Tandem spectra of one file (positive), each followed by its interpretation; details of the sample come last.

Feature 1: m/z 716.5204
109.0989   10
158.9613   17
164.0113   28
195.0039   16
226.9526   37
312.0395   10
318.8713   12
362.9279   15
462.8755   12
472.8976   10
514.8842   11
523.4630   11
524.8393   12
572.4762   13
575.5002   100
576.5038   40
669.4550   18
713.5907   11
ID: Level 3: PE 34:2 | C39H74NO8P | [M+H]+. Observed at 13.2 min.
Peak formulas, by exact mass: 195.0039 C5H8O6P+; 572.4762 C33H67NO4P+ loss of C6H8O4; 575.5002 C37H67O4+ loss of C2H8NO4P

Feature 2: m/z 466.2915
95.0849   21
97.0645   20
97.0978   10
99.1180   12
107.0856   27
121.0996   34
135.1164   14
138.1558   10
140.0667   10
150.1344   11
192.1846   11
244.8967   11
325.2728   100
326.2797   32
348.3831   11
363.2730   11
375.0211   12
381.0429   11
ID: Lipid: LPE 17:1 (C22H44NO7P, [M+H]+). Observed at 6.5 min.
Peak formulas, by exact mass: 95.0849 C7H11+; 97.0645 C6H9O+; 107.0856 C8H11+; 121.0996 C9H13+; 135.1164 C10H15+; 325.2728 C20H37O3+ loss of C2H8NO4P

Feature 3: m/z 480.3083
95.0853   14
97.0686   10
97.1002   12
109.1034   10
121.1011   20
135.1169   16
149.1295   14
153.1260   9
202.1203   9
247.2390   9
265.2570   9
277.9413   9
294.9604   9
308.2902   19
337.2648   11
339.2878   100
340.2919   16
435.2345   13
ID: Lipid: LPE 18:1 (C23H46NO7P, [M+H]+). Observed at 6.8 min.
Peak formulas, by exact mass: 95.0853 C7H11+; 97.1002 C7H13+; 121.1011 C9H13+; 135.1169 C10H15+; 153.1260 C10H17O+; 202.1203 C13H16NO+; 339.2878 C21H39O3+ loss of C2H8NO4P

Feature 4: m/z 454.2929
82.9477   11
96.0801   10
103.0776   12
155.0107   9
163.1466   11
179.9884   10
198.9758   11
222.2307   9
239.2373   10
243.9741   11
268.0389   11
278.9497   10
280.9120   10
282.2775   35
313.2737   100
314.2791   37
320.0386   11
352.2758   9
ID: LPE 16:0, C21H44NO7P, [M+H]+; lysophosphatidylethanolamine by its class-specific fragments. Observed at 6.8 min.
Peak formulas, by exact mass: 96.0801 C6H10N+; 155.0107 C3H8O5P+; 163.1466 C12H19+; 239.2373 C16H31O+; 282.2775 C18H36NO+ loss of C3H9O6P; 313.2737 C19H37O3+ loss of C2H8NO4P

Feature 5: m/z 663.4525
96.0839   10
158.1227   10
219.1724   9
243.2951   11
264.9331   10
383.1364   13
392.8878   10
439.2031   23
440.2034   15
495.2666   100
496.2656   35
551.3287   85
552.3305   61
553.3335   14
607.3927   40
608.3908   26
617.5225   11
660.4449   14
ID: Formula C42H63O4P, ion [M+H]+. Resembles Tris(2,4-di-tert-butylphenyl)phosphate (CC(C)(C)c1ccc(OP(=O)(Oc2ccc(C(C)(C)C)cc2C(C)(C)C)Oc2ccc(C(C)(C)C)cc2C(C)(C)C)c(C(C)(C)C)c1) but not peak for peak; possibly an isomer. Observed at 9.9 min.
Peak formulas, by exact mass: 383.1364 C22H24O4P+; 439.2031 C26H32O4P+; 495.2666 C30H40O4P+ loss of C12H24; 551.3287 C34H48O4P+ loss of C8H16; 607.3927 C38H56O4P+ loss of C4H8

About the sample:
Study organism: Homo sapiens
Instrument: maXis
Preparation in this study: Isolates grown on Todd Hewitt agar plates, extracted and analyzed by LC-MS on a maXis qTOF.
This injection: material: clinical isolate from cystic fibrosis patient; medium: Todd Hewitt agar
Project: CF Strains Todd Hewitt Agar
Tags: Cystic fibrosis, bacterial isolates
